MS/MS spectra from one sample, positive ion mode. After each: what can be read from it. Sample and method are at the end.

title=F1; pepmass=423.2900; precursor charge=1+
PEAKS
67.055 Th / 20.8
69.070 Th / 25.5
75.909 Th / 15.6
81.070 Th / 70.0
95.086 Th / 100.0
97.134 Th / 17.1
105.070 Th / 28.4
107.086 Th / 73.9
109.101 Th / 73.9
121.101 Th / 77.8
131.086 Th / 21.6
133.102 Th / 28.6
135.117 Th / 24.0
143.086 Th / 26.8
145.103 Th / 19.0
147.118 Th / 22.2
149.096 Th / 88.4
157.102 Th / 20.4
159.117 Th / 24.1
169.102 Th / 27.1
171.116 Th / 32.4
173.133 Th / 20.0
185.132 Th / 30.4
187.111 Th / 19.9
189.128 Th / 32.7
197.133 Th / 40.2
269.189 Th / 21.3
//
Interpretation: The ion is C28H39O3+. It comes off at 5.0 min.
Peaks: 269.189 = C19H25O+ (C9H14O2 lost); 197.133 = C15H17+; 189.128 = C13H17O+; 187.111 = C13H15O+; 185.132 = C14H17+; 173.133 = C13H17+; 171.116 = C13H15+; 169.102 = C13H13+; 159.117 = C12H15+; 157.102 = C12H13+; 149.096 = C10H13O+; 147.118 = C11H15+; 143.086 = C11H11+; 135.117 = C10H15+; 133.102 = C10H13+; 131.086 = C10H11+; 121.101 = C9H13+; 109.101 = C8H13+; 107.086 = C8H11+; 105.070 = C8H9+; 95.086 = C7H11+; 81.070 = C6H9+; 69.070 = C5H9+; 67.055 = C5H7+

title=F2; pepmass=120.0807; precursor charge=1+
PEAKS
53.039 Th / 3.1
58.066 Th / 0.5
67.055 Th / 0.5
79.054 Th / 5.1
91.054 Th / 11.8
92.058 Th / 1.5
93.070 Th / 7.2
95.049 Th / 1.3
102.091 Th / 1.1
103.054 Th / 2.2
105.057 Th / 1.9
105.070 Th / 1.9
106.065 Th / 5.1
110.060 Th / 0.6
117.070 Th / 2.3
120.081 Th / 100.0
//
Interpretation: The ion is C8H10N+. It comes off at 5.2 min.
Peaks: 120.081 = C8H10N+ (precursor); 106.065 = C7H8N+ (CH2 lost); 105.057 = C7H7N+•; 103.054 = C8H7+ (NH3 lost); 93.070 = C7H9+ (HCN lost); 91.054 = C7H7+ (CH3N lost); 79.054 = C6H7+ (C2H3N lost); 67.055 = C5H7+ (C3H3N lost); 53.039 = C4H5+ (C4H5N lost)

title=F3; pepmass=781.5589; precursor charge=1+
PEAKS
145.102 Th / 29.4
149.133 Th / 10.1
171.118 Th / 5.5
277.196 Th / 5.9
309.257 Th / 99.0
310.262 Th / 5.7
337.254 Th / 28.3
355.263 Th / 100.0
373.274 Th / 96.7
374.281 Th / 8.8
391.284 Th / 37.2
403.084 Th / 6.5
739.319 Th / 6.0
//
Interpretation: The ion is C48H77O8+. It comes off at 5.4 min.
Peaks: 391.284 = C24H39O4+; 373.274 = C24H37O3+; 355.263 = C24H35O2+; 337.254 = C24H33O+; 309.257 = C23H33+; 277.196 = C21H25+; 171.118 = C13H15+; 149.133 = C11H17+; 145.102 = C11H13+

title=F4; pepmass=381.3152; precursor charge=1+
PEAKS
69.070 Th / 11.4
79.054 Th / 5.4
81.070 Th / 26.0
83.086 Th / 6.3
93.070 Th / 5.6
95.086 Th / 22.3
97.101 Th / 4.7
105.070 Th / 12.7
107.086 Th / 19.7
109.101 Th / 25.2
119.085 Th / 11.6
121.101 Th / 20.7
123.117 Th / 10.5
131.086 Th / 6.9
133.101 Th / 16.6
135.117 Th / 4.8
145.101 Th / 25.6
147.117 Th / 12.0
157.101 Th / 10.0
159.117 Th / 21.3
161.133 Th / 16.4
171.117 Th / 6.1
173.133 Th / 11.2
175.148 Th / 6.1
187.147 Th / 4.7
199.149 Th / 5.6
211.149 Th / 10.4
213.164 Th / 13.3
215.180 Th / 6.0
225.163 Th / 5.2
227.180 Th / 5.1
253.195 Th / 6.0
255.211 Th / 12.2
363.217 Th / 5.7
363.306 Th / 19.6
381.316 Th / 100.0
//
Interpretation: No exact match. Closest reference: 24-oxocholesterol (LMST01010133), CC(C)C(=O)CCC(C)C1CCC2C3CC=C4CC(O)CCC4(C)C3CCC12C ([M+H-H2O]+ 383.3308), shifted by -2.0157 (-H2). 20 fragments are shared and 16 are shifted. Ion formula C27H41O+. The link is tentative. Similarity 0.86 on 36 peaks. It comes off at 5.0 min.
Peaks: 381.316 = C27H41O+ (precursor); 363.306 = C27H39+ (H2O lost); 255.211 = C19H27+ (C8H14O lost); 253.195 = C19H25+ (C8H16O lost); 227.180 = C17H23+ (C10H18O lost); 215.180 = C16H23+ (C11H18O lost); 213.164 = C16H21+ (C11H20O lost); 211.149 = C16H19+ (C11H22O lost); 199.149 = C15H19+ (C12H22O lost); 175.148 = C13H19+; 173.133 = C13H17+; 171.117 = C13H15+; 161.133 = C12H17+; 159.117 = C12H15+; 157.101 = C12H13+; 147.117 = C11H15+; 145.101 = C11H13+; 135.117 = C10H15+; 133.101 = C10H13+; 131.086 = C10H11+; 123.117 = C9H15+; 121.101 = C9H13+; 119.085 = C9H11+; 109.101 = C8H13+; 107.086 = C8H11+; 105.070 = C8H9+; 95.086 = C7H11+; 93.070 = C7H9+; 83.086 = C6H11+; 81.070 = C6H9+; 79.054 = C6H7+; 69.070 = C5H9+

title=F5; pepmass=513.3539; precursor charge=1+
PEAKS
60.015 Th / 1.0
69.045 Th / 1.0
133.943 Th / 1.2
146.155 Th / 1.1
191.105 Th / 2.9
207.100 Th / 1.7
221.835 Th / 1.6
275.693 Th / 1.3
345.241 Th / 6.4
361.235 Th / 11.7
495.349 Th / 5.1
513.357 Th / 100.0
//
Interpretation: C30H50NaO5+; most likely C30H50O5 as [M+Na]+. No structure assigned. It comes off at 5.8 min.
Peaks: 513.357 = C30H50NaO5+ (precursor); 361.235 = C20H34NaO4+ (C10H16O lost); 345.241 = C20H34NaO3+ (C10H16O2 lost); 207.100 = C10H16NaO3+; 191.105 = C10H16NaO2+

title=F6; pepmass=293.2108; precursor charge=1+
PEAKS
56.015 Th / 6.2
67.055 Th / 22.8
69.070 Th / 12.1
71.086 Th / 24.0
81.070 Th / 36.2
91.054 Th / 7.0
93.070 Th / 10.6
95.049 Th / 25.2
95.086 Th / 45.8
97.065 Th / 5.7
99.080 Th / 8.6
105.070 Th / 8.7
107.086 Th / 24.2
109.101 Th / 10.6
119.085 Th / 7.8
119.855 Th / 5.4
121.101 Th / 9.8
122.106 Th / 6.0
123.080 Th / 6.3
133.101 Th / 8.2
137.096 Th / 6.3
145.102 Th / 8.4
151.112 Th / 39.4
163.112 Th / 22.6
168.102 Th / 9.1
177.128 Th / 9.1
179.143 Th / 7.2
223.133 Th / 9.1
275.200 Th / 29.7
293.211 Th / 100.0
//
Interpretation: Level 3: related to FA 18:4, with +O (+15.9949 Da). (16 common, 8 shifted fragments) Formula C18H28O3, [M+H]+. The link is tentative. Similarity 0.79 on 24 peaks. It comes off at 5.8 min.
Peaks: 293.211 = C18H29O3+ (precursor); 275.200 = C18H27O2+ (H2O lost); 223.133 = C13H19O3+ (C5H10 lost); 179.143 = C12H19O+ (C6H10O2 lost); 177.128 = C12H17O+ (C6H12O2 lost); 163.112 = C11H15O+ (C7H14O2 lost); 151.112 = C10H15O+ (C8H14O2 lost); 137.096 = C9H13O+ (C9H16O2 lost); 133.101 = C10H13+ (C8H16O3 lost); 123.080 = C8H11O+ (C10H18O2 lost); 121.101 = C9H13+ (C9H16O3 lost); 119.085 = C9H11+ (C9H18O3 lost); 109.101 = C8H13+ (C10H16O3 lost); 107.086 = C8H11+ (C10H18O3 lost); 105.070 = C8H9+ (C10H20O3 lost); 99.080 = C6H11O+ (C12H18O2 lost); 97.065 = C6H9O+ (C12H20O2 lost); 95.086 = C7H11+ (C11H18O3 lost); 95.049 = C6H7O+ (C12H22O2 lost); 93.070 = C7H9+; 91.054 = C7H7+; 81.070 = C6H9+; 71.086 = C5H11+; 69.070 = C5H9+; 67.055 = C5H7+

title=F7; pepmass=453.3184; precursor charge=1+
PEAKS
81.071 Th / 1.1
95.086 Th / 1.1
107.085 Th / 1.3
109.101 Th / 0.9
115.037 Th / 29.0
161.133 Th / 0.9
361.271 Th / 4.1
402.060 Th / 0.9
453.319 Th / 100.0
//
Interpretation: C24H46NaO6+; most likely C24H46O6 as [M+Na]+. No structure assigned. It comes off at 6.6 min.
Peaks: 453.319 = C24H46NaO6+ (precursor); 361.271 = C21H38NaO3+ (C3H8O3 lost); 115.037 = C3H8NaO3+; 107.085 = C8H11+

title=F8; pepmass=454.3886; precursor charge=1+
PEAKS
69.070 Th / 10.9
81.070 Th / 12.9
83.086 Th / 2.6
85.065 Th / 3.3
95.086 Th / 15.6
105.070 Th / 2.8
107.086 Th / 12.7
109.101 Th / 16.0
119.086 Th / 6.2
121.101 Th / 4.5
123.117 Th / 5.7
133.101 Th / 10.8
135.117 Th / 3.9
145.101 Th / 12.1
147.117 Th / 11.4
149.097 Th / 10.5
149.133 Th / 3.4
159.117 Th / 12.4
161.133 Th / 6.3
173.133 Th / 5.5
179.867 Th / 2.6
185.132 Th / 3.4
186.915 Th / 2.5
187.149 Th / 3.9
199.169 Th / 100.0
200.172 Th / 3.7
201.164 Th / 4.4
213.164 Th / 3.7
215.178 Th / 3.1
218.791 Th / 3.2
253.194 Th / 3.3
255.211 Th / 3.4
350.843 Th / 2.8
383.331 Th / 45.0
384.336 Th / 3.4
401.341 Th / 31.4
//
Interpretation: The ion is C27H52NO4+. It comes off at 6.0 min.
Peaks: 401.341 = C27H45O2+ (2 H2O + NH3 lost); 383.331 = C27H43O+ (H9NO3 lost); 201.164 = C15H21+; 199.169 = C12H23O2+; 173.133 = C13H17+; 161.133 = C12H17+; 159.117 = C12H15+; 149.097 = C10H13O+; 147.117 = C11H15+; 145.101 = C11H13+; 133.101 = C10H13+; 123.117 = C9H15+; 121.101 = C9H13+; 119.086 = C9H11+; 109.101 = C8H13+; 107.086 = C8H11+; 95.086 = C7H11+; 81.070 = C6H9+; 69.070 = C5H9+

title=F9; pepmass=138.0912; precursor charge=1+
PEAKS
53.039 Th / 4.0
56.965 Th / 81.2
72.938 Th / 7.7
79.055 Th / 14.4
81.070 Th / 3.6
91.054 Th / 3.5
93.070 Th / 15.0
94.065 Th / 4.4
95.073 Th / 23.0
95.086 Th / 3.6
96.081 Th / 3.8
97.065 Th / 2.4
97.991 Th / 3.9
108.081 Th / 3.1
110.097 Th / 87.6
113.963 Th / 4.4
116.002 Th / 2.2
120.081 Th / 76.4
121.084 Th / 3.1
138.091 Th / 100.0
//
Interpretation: The ion is C8H12NO+. It comes off at 5.2 min.
Peaks: 138.091 = C8H12NO+ (precursor); 120.081 = C8H10N+ (H2O lost); 110.097 = C7H12N+ (CO lost); 96.081 = C6H10N+ (C2H2O lost); 95.086 = C7H11+ (HNCO lost); 94.065 = C6H8N+ (C2H4O lost); 93.070 = C7H9+ (CH3NO lost); 81.070 = C6H9+ (C2H3NO lost); 79.055 = C6H7+ (C2H5NO lost); 53.039 = C4H5+ (C4H7NO lost)

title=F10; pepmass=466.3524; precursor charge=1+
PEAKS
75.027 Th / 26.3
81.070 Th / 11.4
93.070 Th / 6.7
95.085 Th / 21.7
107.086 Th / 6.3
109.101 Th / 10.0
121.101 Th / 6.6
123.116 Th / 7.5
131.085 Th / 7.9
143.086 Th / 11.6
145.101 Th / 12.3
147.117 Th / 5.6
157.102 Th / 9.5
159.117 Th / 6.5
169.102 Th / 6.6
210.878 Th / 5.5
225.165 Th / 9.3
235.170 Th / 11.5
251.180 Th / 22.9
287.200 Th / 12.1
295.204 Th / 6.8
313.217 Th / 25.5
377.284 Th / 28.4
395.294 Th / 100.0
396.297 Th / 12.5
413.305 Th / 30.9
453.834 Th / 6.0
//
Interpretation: C27H48NO5+; most likely C27H44O5 as [M+NH4]+. No structure assigned. It comes off at 5.5 min.
Candidates for C27H44O5 [M+NH4]+, with the chance of each: 3alpha,12alpha-Dihydroxy-7-oxo-5beta-cholestan-26-oic acid, CC(CCCC(C)C1CCC2C3C(=O)CC4CC(O)CCC4(C)C3CC(O)C12C)C(=O)O: 0.08; CC(C)CC1(O)CC(C)C2C1C(=O)C1C3C(O)C(O)C4CC(O)CCC4(C)C3CCC12C: 0.04; C=CCC1C(O)C2C(CC(O)C3(C)C(C(C)CCC(=O)O)CCC23)C2(C)CCC(O)CC12: 0.03; not listed: 0.85
Peaks: 413.305 = C27H41O3+ (2 H2O + NH3 lost); 395.294 = C27H39O2+ (H9NO3 lost); 377.284 = C27H37O+ (H11NO4 lost); 251.180 = C19H23+; 235.170 = C15H23O2+; 225.165 = C17H21+; 169.102 = C13H13+; 159.117 = C12H15+; 157.102 = C12H13+; 147.117 = C11H15+; 145.101 = C11H13+; 143.086 = C11H11+; 131.085 = C10H11+; 123.116 = C9H15+; 121.101 = C9H13+; 109.101 = C8H13+; 107.086 = C8H11+; 95.085 = C7H11+; 93.070 = C7H9+; 81.070 = C6H9+

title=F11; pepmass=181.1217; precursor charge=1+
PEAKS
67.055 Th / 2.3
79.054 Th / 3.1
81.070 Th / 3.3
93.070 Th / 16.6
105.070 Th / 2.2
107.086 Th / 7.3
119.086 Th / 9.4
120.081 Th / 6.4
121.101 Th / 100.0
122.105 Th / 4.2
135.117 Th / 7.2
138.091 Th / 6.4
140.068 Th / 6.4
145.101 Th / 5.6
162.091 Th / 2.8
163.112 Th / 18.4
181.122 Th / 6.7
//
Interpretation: C11H17O2+; most likely C11H16O2 as [M+H]+. No structure assigned. It comes off at 5.1 min.
Peaks: 181.122 = C11H17O2+ (precursor); 163.112 = C11H15O+ (H2O lost); 145.101 = C11H13+ (2 H2O lost); 135.117 = C10H15+ (CH2O2 lost); 121.101 = C9H13+ (C2H4O2 lost); 119.086 = C9H11+ (C2H6O2 lost); 107.086 = C8H11+ (C3H6O2 lost); 93.070 = C7H9+ (C4H8O2 lost)

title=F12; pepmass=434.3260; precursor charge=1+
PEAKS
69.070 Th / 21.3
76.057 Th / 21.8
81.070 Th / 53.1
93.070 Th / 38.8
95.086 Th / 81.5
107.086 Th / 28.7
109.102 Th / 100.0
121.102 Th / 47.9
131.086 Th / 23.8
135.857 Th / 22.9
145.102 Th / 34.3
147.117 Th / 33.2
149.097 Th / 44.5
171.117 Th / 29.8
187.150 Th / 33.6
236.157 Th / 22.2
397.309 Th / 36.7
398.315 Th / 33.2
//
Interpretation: The ion is C26H44NO4+. It comes off at 5.5 min.
Peaks: 236.157 = C18H20+•; 171.117 = C13H15+; 149.097 = C10H13O+; 147.117 = C11H15+; 145.102 = C11H13+; 131.086 = C10H11+; 121.102 = C9H13+; 109.102 = C8H13+; 107.086 = C8H11+; 95.086 = C7H11+; 93.070 = C7H9+; 81.070 = C6H9+; 69.070 = C5H9+

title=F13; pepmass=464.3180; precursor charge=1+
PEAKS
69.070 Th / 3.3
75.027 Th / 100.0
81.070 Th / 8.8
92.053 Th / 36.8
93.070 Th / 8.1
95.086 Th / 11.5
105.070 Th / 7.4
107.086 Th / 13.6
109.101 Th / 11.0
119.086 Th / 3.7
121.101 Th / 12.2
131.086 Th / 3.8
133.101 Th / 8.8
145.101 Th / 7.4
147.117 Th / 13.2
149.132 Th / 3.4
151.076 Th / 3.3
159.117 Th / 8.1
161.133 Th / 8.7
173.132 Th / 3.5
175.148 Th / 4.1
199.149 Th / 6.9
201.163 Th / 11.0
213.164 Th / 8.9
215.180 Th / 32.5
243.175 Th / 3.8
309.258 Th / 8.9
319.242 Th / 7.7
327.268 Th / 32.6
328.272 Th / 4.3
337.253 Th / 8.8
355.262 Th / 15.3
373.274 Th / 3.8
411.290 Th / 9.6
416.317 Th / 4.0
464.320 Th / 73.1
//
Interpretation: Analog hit: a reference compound | CSCCNC1CCC2(C)C(C1)CC(O)C1C2CC(O)C2(C)C(C(C)CCC(=O)O)CCC12 | [M+H]+ | delta -18.0106 | -H2O. 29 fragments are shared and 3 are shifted. Ion formula C27H46NO3S+. Treat the relationship as a lead only. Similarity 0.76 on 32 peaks. It comes off at 5.4 min.
Peaks: 464.320 = C27H46NO3S+ (precursor); 355.262 = C24H35O2+ (C3H11NOS lost); 337.253 = C24H33O+ (C3H13NO2S lost); 319.242 = C24H31+ (C3H15NO3S lost); 213.164 = C16H21+; 201.163 = C15H21+; 199.149 = C15H19+; 173.132 = C13H17+; 161.133 = C12H17+; 159.117 = C12H15+; 149.132 = C11H17+; 147.117 = C11H15+; 145.101 = C11H13+; 133.101 = C10H13+; 131.086 = C10H11+; 121.101 = C9H13+; 119.086 = C9H11+; 109.101 = C8H13+; 107.086 = C8H11+; 105.070 = C8H9+; 95.086 = C7H11+; 93.070 = C7H9+; 92.053 = C3H10NS+; 81.070 = C6H9+; 75.027 = C3H7S+

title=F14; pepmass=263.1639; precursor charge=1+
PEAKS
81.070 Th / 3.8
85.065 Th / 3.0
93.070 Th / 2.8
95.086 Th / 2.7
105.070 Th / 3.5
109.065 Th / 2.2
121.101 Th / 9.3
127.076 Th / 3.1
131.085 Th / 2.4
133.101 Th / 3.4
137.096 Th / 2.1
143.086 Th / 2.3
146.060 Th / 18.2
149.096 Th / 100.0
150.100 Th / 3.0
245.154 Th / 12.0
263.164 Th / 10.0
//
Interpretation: C16H23O3+; most likely C16H22O3 as [M+H]+. No structure assigned. It comes off at 5.0 min.
Candidates for C16H22O3 [M+H]+, with the chance of each: Cc1cc(C)c2c(c1C)OC(C)(CCC(=O)O)CC2 (in silico): 0.06; CC(=CCc1c(O)cc(C)c(C)c1C)CCC(=O)O: 0.05; not listed: 0.89
Peaks: 263.164 = C16H23O3+ (precursor); 245.154 = C16H21O2+ (H2O lost); 149.096 = C10H13O+ (C6H10O2 lost); 121.101 = C9H13+ (C7H10O3 lost)

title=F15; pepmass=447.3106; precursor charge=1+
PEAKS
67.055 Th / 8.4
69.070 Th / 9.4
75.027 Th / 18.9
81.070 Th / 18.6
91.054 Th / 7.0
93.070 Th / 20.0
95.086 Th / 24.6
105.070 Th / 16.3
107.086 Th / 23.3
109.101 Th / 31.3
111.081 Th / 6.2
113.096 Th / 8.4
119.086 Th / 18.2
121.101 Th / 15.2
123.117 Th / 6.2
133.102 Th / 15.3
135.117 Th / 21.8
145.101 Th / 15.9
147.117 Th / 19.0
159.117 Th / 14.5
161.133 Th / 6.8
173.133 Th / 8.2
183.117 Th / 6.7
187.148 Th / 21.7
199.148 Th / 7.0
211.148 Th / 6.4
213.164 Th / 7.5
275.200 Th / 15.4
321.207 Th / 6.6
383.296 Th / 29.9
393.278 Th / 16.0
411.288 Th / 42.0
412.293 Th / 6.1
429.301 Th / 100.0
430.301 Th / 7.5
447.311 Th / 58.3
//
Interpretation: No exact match. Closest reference: cholic acid, CC(CCC(=O)O)C1CCC2C3C(O)CC4CC(O)CCC4(C)C3CC(O)C12C ([M+H-H2O]+ 391.2843), shifted by +56.0262 (+C3H4O). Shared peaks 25, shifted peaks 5. Ion formula C27H43O5+. Treat the relationship as a lead only. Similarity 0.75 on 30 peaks. It comes off at 5.0 min.
Peaks: 447.311 = C27H43O5+ (precursor); 429.301 = C27H41O4+ (H2O lost); 411.288 = C27H39O3+ (2 H2O lost); 393.278 = C27H37O2+ (3 H2O lost); 213.164 = C16H21+; 199.148 = C15H19+; 187.148 = C14H19+; 183.117 = C14H15+; 173.133 = C13H17+; 161.133 = C12H17+; 159.117 = C12H15+; 147.117 = C11H15+; 145.101 = C11H13+; 135.117 = C10H15+; 133.102 = C10H13+; 121.101 = C9H13+; 119.086 = C9H11+; 111.081 = C7H11O+; 109.101 = C8H13+; 107.086 = C8H11+; 105.070 = C8H9+; 95.086 = C7H11+; 93.070 = C7H9+; 91.054 = C7H7+; 81.070 = C6H9+; 69.070 = C5H9+; 67.055 = C5H7+

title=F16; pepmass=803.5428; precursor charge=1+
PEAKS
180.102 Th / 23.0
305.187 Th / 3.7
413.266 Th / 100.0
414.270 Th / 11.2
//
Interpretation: The ion is C48H76NaO8+. It comes off at 5.2 min.
Peaks: 413.266 = C24H38NaO4+

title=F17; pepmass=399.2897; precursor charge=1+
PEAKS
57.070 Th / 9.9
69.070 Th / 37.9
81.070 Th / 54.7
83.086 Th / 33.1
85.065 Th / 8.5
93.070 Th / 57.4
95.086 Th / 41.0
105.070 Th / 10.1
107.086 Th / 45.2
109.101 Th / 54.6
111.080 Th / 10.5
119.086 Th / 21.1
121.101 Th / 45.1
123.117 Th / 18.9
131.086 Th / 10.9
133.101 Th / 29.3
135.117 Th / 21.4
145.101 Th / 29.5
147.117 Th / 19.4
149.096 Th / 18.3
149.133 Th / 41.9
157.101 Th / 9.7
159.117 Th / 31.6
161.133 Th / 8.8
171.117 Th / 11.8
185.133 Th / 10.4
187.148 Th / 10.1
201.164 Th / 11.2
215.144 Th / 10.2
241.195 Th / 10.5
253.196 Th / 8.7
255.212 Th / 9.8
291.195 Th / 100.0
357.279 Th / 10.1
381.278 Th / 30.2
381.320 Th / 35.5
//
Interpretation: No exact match. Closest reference: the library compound, CCOC(=O)CCC(C)C1CCC2C3CCC4CC(O)CCC4(C)C3CC(O)C12C ([M+H-H2O]+ 403.3207), shifted by -4.0313 (-H4). (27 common, 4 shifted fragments) That gives C26H39O3+. Treat the relationship as a lead only. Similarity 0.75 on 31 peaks. It comes off at 5.3 min.
Peaks: 381.278 = C26H37O2+ (H2O lost); 357.279 = C24H37O2+ (C2H2O lost); 201.164 = C15H21+ (C11H18O3 lost); 187.148 = C14H19+; 185.133 = C14H17+; 171.117 = C13H15+; 161.133 = C12H17+; 159.117 = C12H15+; 157.101 = C12H13+; 149.133 = C11H17+; 149.096 = C10H13O+; 147.117 = C11H15+; 145.101 = C11H13+; 135.117 = C10H15+; 133.101 = C10H13+; 131.086 = C10H11+; 123.117 = C9H15+; 121.101 = C9H13+; 119.086 = C9H11+; 109.101 = C8H13+; 107.086 = C8H11+; 105.070 = C8H9+; 95.086 = C7H11+; 93.070 = C7H9+; 83.086 = C6H11+; 81.070 = C6H9+; 69.070 = C5H9+

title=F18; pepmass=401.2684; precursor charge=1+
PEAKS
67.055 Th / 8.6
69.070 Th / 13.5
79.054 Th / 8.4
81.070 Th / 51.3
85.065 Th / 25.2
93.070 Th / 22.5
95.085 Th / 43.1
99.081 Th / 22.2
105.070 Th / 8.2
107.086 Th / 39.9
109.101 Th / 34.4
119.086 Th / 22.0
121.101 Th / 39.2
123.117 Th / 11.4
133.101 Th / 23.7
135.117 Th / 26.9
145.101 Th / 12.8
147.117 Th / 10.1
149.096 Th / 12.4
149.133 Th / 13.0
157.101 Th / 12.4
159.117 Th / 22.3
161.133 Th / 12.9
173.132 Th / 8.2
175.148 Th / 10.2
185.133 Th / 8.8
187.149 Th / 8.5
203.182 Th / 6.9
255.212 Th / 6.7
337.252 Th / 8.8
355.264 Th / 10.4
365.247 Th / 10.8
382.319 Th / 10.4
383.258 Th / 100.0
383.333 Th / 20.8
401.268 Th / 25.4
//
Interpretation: The ion is C25H37O4+. It comes off at 5.3 min.
Peaks: 401.268 = C25H37O4+ (precursor); 383.258 = C25H35O3+ (H2O lost); 365.247 = C25H33O2+ (2 H2O lost); 355.264 = C24H35O2+ (CH2O2 lost); 337.252 = C24H33O+ (CH2O2 + H2O lost); 255.212 = C19H27+ (C6H10O4 lost); 187.149 = C14H19+; 185.133 = C14H17+; 175.148 = C13H19+; 173.132 = C13H17+; 161.133 = C12H17+; 159.117 = C12H15+; 157.101 = C12H13+; 149.133 = C11H17+; 149.096 = C10H13O+; 147.117 = C11H15+; 145.101 = C11H13+; 135.117 = C10H15+; 133.101 = C10H13+; 123.117 = C9H15+; 121.101 = C9H13+; 119.086 = C9H11+; 109.101 = C8H13+; 107.086 = C8H11+; 105.070 = C8H9+; 99.081 = C6H11O+; 95.085 = C7H11+; 93.070 = C7H9+; 85.065 = C5H9O+; 81.070 = C6H9+; 79.054 = C6H7+; 69.070 = C5H9+; 67.055 = C5H7+

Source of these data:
Organism: Rattus norvegicus
Acquired on: Q Exactive
Preparation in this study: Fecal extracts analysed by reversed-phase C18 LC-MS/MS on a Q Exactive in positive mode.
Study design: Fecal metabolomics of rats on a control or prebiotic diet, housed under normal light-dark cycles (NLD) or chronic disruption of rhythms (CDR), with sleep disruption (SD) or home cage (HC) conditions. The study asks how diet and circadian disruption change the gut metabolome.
Setting: chronic disruption of rhythms
Treatment: prebiotic diet
Material: feces
Study: ONR Primary - Rat - fecal
MassIVE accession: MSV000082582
